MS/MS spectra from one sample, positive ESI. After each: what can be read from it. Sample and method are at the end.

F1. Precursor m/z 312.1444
312.1401:429 294.2043:123 294.1310:243 294.0986:194 283.9555:167 276.1215:122 266.1389:999[C14H20NO4+] 248.1281:316[C14H18NO3+] 248.0908:101 230.1166:119[C14H16NO2+] 220.1332:273[C13H18NO2+] 220.0973:94 203.1078:132 202.1223:182[C13H16NO+] 198.0759:209[C9H12NO4+] 193.1217:216[C12H17O2+] 175.1107:94[C12H15O+] 161.0966:194[C11H13O+] 152.0706:186[C8H10NO2+] 126.0541:110[C6H8NO2+] 95.0856:128[C7H11+] 88.0391:94[C3H6NO2+]
ID: [M+H]+ of C15H21NO6. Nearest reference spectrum 3-Pyrrolidineacetic acid, 2-carboxy-4-[(1Z,3E,5R)-5-carboxy-1-methyl-1,3-hexadien-1-yl]-, (2S,3S,4S)-, CC(=CC=CC(C)C(=O)O)C1CNC(C(=O)O)C1CC(=O)O; the fit is partial, so an isomer is as likely. (Organic acids and derivatives / Carboxylic acids and derivatives). Eluted at 4.2 min.

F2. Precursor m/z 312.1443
312.1469:290[C15H22NO6+ (precursor)] 294.2049:50 294.1353:105 266.1389:999[C14H20NO4+] 248.1282:287[C14H18NO3+] 230.1179:75[C14H16NO2+] 220.1334:278[C13H18NO2+] 203.1065:103[C13H15O2+] 202.1227:147[C13H16NO+] 198.0764:74[C9H12NO4+] 193.1225:245[C12H17O2+] 191.1068:120[C12H15O2+] 175.1116:119[C12H15O+] 161.0961:252[C11H13O+] 152.0708:94[C8H10NO2+] 133.1013:79[C10H13+] 126.0549:114[C6H8NO2+] 119.0857:62[C9H11+] 95.0854:114[C7H11+] 88.0391:67[C3H6NO2+] 80.0494:52[C5H6N+] 74.0234:111[C2H4NO2+]
ID: [M+H]+ of 3-Pyrrolidineacetic acid, 2-carboxy-4-[(1Z,3E,5R)-5-carboxy-1-methyl-1,3-hexadien-1-yl]-, (2S,3S,4S)- (C15H21NO6); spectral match. CC(=CC=CC(C)C(=O)O)C1CNC(C(=O)O)C1CC(=O)O. Compound class: Organic acids and derivatives / Carboxylic acids and derivatives. Eluted at 4.3 min.

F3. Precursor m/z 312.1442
312.1453:271[C15H22NO6+ (precursor)] 294.2061:62 294.1343:93[C15H20NO5+] 266.1389:999[C14H20NO4+] 248.1282:299[C14H18NO3+] 230.1177:78[C14H16NO2+] 220.1333:249[C13H18NO2+] 203.1073:101[C13H15O2+] 202.1230:125[C13H16NO+] 198.0763:67[C9H12NO4+] 193.1224:259[C12H17O2+] 191.1068:98[C12H15O2+] 175.1119:122[C12H15O+] 161.0962:218[C11H13O+] 152.0706:87[C8H10NO2+] 133.1008:68[C10H13+] 126.0550:90[C6H8NO2+] 119.0857:50[C9H11+] 95.0854:136[C7H11+] 88.0391:77[C3H6NO2+] 80.0492:51[C5H6N+] 74.0235:110[C2H4NO2+]
ID: Putatively 3-Pyrrolidineacetic acid, 2-carboxy-4-[(1Z,3E,5R)-5-carboxy-1-methyl-1,3-hexadien-1-yl]-, (2S,3S,4S)- (C15H21NO6, [M+H]+): CC(=CC=CC(C)C(=O)O)C1CNC(C(=O)O)C1CC(=O)O. Eluted at 4.3 min.

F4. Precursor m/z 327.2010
327.2013:24[C14H31O8+ (precursor)] 281.1612:27 280.1400:33 250.1294:71 208.1192:82 208.0288:27 182.0498:21 177.1122:41[C8H17O4+] 133.0858:474[C6H13O3+] 107.0701:70[C4H11O3+] 89.0595:999[C4H9O2+] 87.0440:30
ID: Best structure, with high confidence: heptaethylene glycol, OCCOCCOCCOCCOCCOCCOCCO (C14H30O8, [M+H]+). Eluted at 4.5 min.
Candidates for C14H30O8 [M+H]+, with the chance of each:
heptaethylene glycol, OCCOCCOCCOCCOCCOCCOCCO: 90%
not listed: 10%

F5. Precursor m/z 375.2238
375.2276:290[C16H31N4O6+ (precursor)] 358.1973:106[C16H28N3O6+] 357.2135:999[C16H29N4O5+] 357.1560:62 339.2030:343[C16H27N4O4+] 325.1863:81[C15H25N4O4+] 316.1757:277[C15H26NO6+] 309.1444:110 298.1653:342[C15H24NO5+] 258.1457:136 229.1660:176[C10H21N4O2+] 215.1503:97[C9H19N4O2+] 197.1398:459[C9H17N4O+] 182.0811:46[C9H12NO3+] 179.1292:581[C9H15N4+] 170.1177:98[C9H16NO2+] 138.0912:69[C8H12NO+] 129.0547:139[C6H9O3+] 113.0709:185[C5H9N2O+] 112.0869:270[C5H10N3+] 101.0596:320[C5H9O2+] 70.0650:157[C4H8N+]
ID: Ion C16H31N4O6+, likely [M+H]+ of C16H30N4O6; structure open. Eluted at 4.6 min.

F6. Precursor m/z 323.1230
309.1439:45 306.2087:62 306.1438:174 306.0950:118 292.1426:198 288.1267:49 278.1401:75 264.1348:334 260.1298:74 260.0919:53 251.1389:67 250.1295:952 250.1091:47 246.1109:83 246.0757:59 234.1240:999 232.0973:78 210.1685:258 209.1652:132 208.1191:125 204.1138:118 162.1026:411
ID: Unassigned. Eluted at 4.9 min.

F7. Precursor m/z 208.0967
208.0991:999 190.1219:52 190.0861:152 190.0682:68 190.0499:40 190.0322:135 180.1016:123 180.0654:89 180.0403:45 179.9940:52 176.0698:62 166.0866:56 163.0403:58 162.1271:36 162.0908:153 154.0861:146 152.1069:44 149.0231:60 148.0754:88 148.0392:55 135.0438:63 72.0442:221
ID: Unknown. Eluted at 4.9 min.

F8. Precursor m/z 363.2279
363.2278:999[C20H31N2O4+ (precursor)] 345.1418:26 345.1109:23 319.2017:400[C18H27N2O3+] 303.1343:19 246.1851:52[C16H24NO+] 245.1534:51[C16H21O2+] 229.1587:91[C16H21O+] 217.1590:37[C15H21O+] 211.1488:40[C16H19+] 201.1636:28[C15H21+] 187.1490:21 185.1324:20[C14H17+] 169.1013:25[C13H13+] 145.1011:38[C11H13+] 119.0854:81[C9H11+] 118.0498:89[C4H8NO3+] 109.1011:58[C8H13+] 105.0697:169[C8H9+] 102.0552:21[C4H8NO2+] 101.0594:17[C5H9O2+] 95.0854:42[C7H11+]
ID: The ion is C20H31N2O4+. Eluted at 5.0 min.

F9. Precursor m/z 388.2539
388.2539:105[C16H38NO9+ (precursor)] 177.1122:89[C8H17O4+] 133.0859:691[C6H13O3+] 107.0701:79[C4H11O3+] 89.0595:999[C4H9O2+] 87.0439:37
ID: Best structure, with high confidence: Octaethylene glycol, OCCOCCOCCOCCOCCOCCOCCOCCO (C16H34O9, [M+NH4]+). Class: Organooxygen compounds. Eluted at 5.1 min.
Candidates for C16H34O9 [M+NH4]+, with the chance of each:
Octaethylene glycol, OCCOCCOCCOCCOCCOCCOCCOCCO: 91%
not listed: 9%

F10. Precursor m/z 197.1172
197.1174:610[C11H17O3+ (precursor)] 191.0500:89 187.0540:131 185.0388:82 182.1091:44 182.0724:43 179.1068:999[C11H15O2+] 169.1015:108 169.0643:60 161.0962:287[C11H13O+] 155.0846:49 151.1115:75[C10H15O+] 151.0753:41[C9H11O2+] 141.0697:48 137.0963:117[C9H13O+] 137.0597:111[C8H9O2+] 135.1171:409[C10H15+] 133.1013:226[C10H13+] 123.0801:59[C8H11O+] 109.0650:55[C7H9O+] 107.0855:205[C8H11+] 93.0698:47[C7H9+]
ID: Tentative: Loliolide (C11H16O3, [M+H]+), CC1(C)CC(O)CC2(C)OC(=O)C=C12, or a close isomer. Class: Benzofurans. Eluted at 5.2 min.

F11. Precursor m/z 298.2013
298.2033:347[C16H28NO4+ (precursor)] 280.2292:46 271.1082:74 262.1086:60 252.1222:96 238.1071:58 234.1110:53 230.1387:381[C11H20NO4+] 228.1228:72[C11H18NO4+] 172.1332:139[C9H18NO2+] 127.0753:752[C7H11O2+] 122.0710:44 121.0647:46[C8H9O+] 116.0706:198[C5H10NO2+] 109.0647:285[C7H9O+] 104.0705:999[C4H10NO2+] 98.0600:85[C5H8NO+] 87.0439:215[C4H7O2+] 86.0599:121[C4H8NO+] 85.0647:239[C5H9O+] 81.0698:136[C6H9+] 69.0697:355[C5H9+]
ID: The ion is C16H28NO4+. Eluted at 5.2 min.

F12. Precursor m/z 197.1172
197.1176:658[C11H17O3+ (precursor)] 191.0492:29 187.0544:32 185.0388:30 179.1069:999[C11H15O2+] 169.1010:39 161.0964:239[C11H13O+] 151.1120:55[C10H15O+] 151.0760:25[C9H11O2+] 141.0706:23 137.0963:57[C9H13O+] 137.0599:62[C8H9O2+] 135.1170:397[C10H15+] 133.1013:240[C10H13+] 123.0801:24[C8H11O+] 121.0650:31[C8H9O+] 119.0854:31[C9H11+] 109.1014:23[C8H13+] 109.0649:28[C7H9O+] 107.0855:191[C8H11+] 95.0489:22[C6H7O+] 93.0699:60[C7H9+]
ID: Loliolide, C11H16O3, [M+H]+, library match (level 2). SMILES CC12CC(O)CC(C)(C)C1=CC(=O)O2. Eluted at 5.3 min.

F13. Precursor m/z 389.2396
389.2420:342[C17H33N4O6+ (precursor)] 372.2133:103[C17H30N3O6+] 371.2293:999[C17H31N4O5+] 353.2187:325[C17H29N4O4+] 339.2025:98[C16H27N4O4+] 330.1919:286[C16H28NO6+] 323.1604:115 313.0925:65 312.1809:357[C16H26NO5+] 272.1606:148[C12H22N3O4+] 230.1514:83 229.1662:225[C10H21N4O2+] 197.1400:459[C9H17N4O+] 181.0974:73[C9H13N2O2+] 179.1293:560[C9H15N4+] 170.1176:120[C9H16NO2+] 138.0914:71[C8H12NO+] 129.0548:60[C6H9O3+] 113.0709:153[C5H9N2O+] 112.0869:199[C5H10N3+] 101.0596:221[C5H9O2+] 70.0650:127[C4H8N+]
ID: Ion C17H33N4O6+, likely [M+H]+ of C17H32N4O6; structure open. Eluted at 5.3 min.

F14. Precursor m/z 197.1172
197.1186:643[C11H17O3+ (precursor)] 191.0495:28 187.0542:36 179.1068:999[C11H15O2+] 169.1009:28 161.0962:224[C11H13O+] 151.1118:57[C10H15O+] 151.0758:23[C9H11O2+] 137.0962:54[C9H13O+] 137.0598:65[C8H9O2+] 135.1169:405[C10H15+] 133.1013:217[C10H13+] 123.0806:20[C8H11O+] 121.0647:24[C8H9O+] 119.0856:25[C9H11+] 109.1013:23[C8H13+] 107.0855:217[C8H11+] 105.0697:22[C8H9+] 101.0055:25 93.0698:48[C7H9+]
ID: [M+H]+ of Loliolide (C11H16O3); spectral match. CC1(C)CC(O)CC2(C)OC(=O)C=C12. Class: Organoheterocyclic compounds / Benzofurans. Eluted at 5.4 min.

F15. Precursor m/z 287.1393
287.1395:406[C16H19N2O3+ (precursor)] 270.1125:999[C16H16NO3+] 269.1291:180[C16H17N2O2+] 269.0960:28 255.1128:26 252.1019:326[C16H14NO2+] 243.1492:239[C15H19N2O+] 242.1178:310[C15H16NO2+] 241.1348:127 226.1225:227[C15H16NO+] 226.0886:48 224.1070:250[C15H14NO+] 215.0891:61 214.1070:27 213.1041:29 211.0988:57 198.1277:371[C14H16N+] 198.0919:82[C13H12NO+] 186.1278:42[C13H16N+] 183.1043:33 156.0115:85 108.0442:33
ID: Ion C16H19N2O3+, likely [M+H]+ of C16H18N2O3; structure open. Eluted at 5.5 min.

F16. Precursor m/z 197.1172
197.1174:671[C11H17O3+ (precursor)] 191.0495:24 187.0542:43 185.0382:28 179.1067:999[C11H15O2+] 169.1007:34 161.0961:250[C11H13O+] 151.1118:58[C10H15O+] 151.0753:37[C9H11O2+] 137.0961:59[C9H13O+] 137.0597:108[C8H9O2+] 135.1169:391[C10H15+] 133.1012:234[C10H13+] 123.0804:31[C8H11O+] 121.0649:28[C8H9O+] 119.0854:34[C9H11+] 109.1011:29[C8H13+] 109.0644:22[C7H9O+] 107.0854:196[C8H11+] 105.0697:25[C8H9+] 101.0055:30 93.0697:47[C7H9+]
ID: [M+H]+, C11H16O3, CC1(C)CC(O)CC2(C)OC(=O)C=C12, Loliolide [level 2]. Eluted at 5.5 min.

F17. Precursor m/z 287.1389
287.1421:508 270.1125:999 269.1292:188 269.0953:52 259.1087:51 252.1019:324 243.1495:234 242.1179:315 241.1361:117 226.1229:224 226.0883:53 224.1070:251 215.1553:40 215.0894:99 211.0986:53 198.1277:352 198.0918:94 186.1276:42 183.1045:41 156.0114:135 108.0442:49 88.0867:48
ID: Unknown. Eluted at 5.5 min.

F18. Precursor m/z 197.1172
197.1168:621[C11H17O3+ (precursor)] 191.0494:27 187.0546:36 185.0391:27 179.1068:999[C11H15O2+] 169.1008:31 161.0963:225[C11H13O+] 151.1118:58[C10H15O+] 151.0755:29[C9H11O2+] 137.0961:54[C9H13O+] 137.0598:87[C8H9O2+] 135.1169:382[C10H15+] 133.1013:205[C10H13+] 123.0806:24[C8H11O+] 121.0651:30[C8H9O+] 119.0855:27[C9H11+] 109.1011:29[C8H13+] 109.0647:30[C7H9O+] 107.0855:205[C8H11+] 105.0697:28[C8H9+] 101.0057:31 93.0699:52[C7H9+]
ID: Neutral formula C11H16O3 ([M+H]+); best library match Loliolide, SMILES CC1(C)CC(O)CC2(C)OC(=O)C=C12. Eluted at 5.5 min.

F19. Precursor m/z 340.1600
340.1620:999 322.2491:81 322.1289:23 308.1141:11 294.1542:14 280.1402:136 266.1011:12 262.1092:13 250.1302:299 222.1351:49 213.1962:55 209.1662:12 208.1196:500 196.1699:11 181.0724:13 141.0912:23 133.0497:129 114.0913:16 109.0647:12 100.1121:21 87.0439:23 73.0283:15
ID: Unassigned. Eluted at 5.5 min.

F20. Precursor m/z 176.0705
176.0728:999 158.0602:41[C10H8NO+] 148.0751:21 148.0394:541[C8H6NO2+] 133.0650:12 133.0285:50[C8H5O2+] 130.0652:51[C9H8N+] 130.0288:239 120.0808:77[C8H10N+] 118.0652:28[C8H8N+]
ID: The ion is C10H10NO2+. Eluted at 5.5 min.

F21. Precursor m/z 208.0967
208.0974:999[C11H14NO3+ (precursor)] 190.1223:52 190.0868:99[C11H12NO2+] 190.0693:48 190.0322:163 182.0810:180[C9H12NO3+] 180.1021:115[C10H14NO2+] 180.0663:57[C9H10NO3+] 179.9939:49 176.0703:105[C10H10NO2+] 166.0863:50[C9H12NO2+] 164.0704:41[C9H10NO2+] 163.0388:114[C9H7O3+] 162.1284:37 162.0907:106[C10H12NO+] 154.0871:42[C8H12NO2+] 152.1078:44[C9H14NO+] 148.0755:148[C9H10NO+] 148.0398:41[C8H6NO2+] 138.0921:47[C8H12NO+] 135.1168:71 72.0441:58[C3H6NO+]
ID: The ion is C11H14NO3+. Eluted at 5.6 min.

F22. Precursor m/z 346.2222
328.2116:391[C17H30NO5+] 310.2040:74 284.2223:49[C16H30NO3+] 266.2119:48[C16H28NO2+] 263.1653:55 245.1533:69[C16H21O2+] 217.1573:49 201.1262:41 199.1481:43[C15H19+] 171.1169:56[C13H15+] 161.0964:41[C11H13O+] 147.1164:109[C11H15+] 145.1005:65[C11H13+] 133.1008:75[C10H13+] 131.0855:44[C10H11+] 120.0654:467[C4H10NO3+] 119.0852:51[C9H11+] 107.0853:70[C8H11+] 105.0696:76[C8H9+] 102.0548:999[C4H8NO2+] 95.0851:54[C7H11+] 60.0441:51[C2H6NO+]
ID: Ion C17H32NO6+, likely [M+H]+ of C17H31NO6; structure open. Eluted at 5.6 min.

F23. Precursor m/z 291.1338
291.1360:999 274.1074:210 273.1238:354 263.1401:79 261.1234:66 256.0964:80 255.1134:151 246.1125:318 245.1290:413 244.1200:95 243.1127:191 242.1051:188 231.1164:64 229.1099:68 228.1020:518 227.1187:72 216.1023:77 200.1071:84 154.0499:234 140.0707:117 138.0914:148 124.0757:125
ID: No annotation. Eluted at 5.6 min.

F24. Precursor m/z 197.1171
197.1189:675[C11H17O3+ (precursor)] 191.0486:23 187.0542:44 185.0382:27 179.1068:999[C11H15O2+] 169.1011:40 161.0961:252[C11H13O+] 151.1120:61[C10H15O+] 151.0754:27[C9H11O2+] 137.0961:69[C9H13O+] 137.0598:58[C8H9O2+] 135.1169:388[C10H15+] 133.1012:246[C10H13+] 123.0805:24[C8H11O+] 121.0648:31[C8H9O+] 119.0849:23[C9H11+] 109.1012:25[C8H13+] 109.0645:30[C7H9O+] 107.0854:231[C8H11+] 105.0697:24[C8H9+] 101.0055:39 93.0696:54[C7H9+]
ID: [M+H]+, C11H16O3, CC1(C)CC(O)CC2(C)OC(=O)C=C12, Loliolide [level 2]. Belongs to Organoheterocyclic compounds > Benzofurans. Eluted at 5.6 min.

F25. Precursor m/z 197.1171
197.1188:619[C11H17O3+ (precursor)] 191.0493:27 187.0541:39 185.0382:26 179.1066:999[C11H15O2+] 169.1008:35 161.0961:220[C11H13O+] 151.1117:62[C10H15O+] 151.0755:24[C9H11O2+] 141.0701:22 137.0960:62[C9H13O+] 137.0595:50[C8H9O2+] 135.1168:388[C10H15+] 133.1011:225[C10H13+] 123.0801:20[C8H11O+] 121.0645:27[C8H9O+] 119.0856:27[C9H11+] 109.0643:22[C7H9O+] 107.0853:200[C8H11+] 105.0699:23[C8H9+] 101.0054:36 93.0696:51[C7H9+]
ID: Level 2: Loliolide | C11H16O3 | [M+H]+ | C1C(O)CC(C)(C)C2=CC(=O)OC12C. Class: Benzofurans. Eluted at 5.7 min.

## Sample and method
Source given for the study: environmental samples
Mass spectrometer: Q Exactive
Preparation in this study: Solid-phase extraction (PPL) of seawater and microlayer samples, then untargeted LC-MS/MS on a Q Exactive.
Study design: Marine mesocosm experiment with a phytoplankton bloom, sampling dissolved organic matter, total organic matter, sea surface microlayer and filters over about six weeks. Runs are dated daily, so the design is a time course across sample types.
Material: total organic matter
Setting: seaspray mesocosm
Extract: solid-phase extraction (PPL)
Study: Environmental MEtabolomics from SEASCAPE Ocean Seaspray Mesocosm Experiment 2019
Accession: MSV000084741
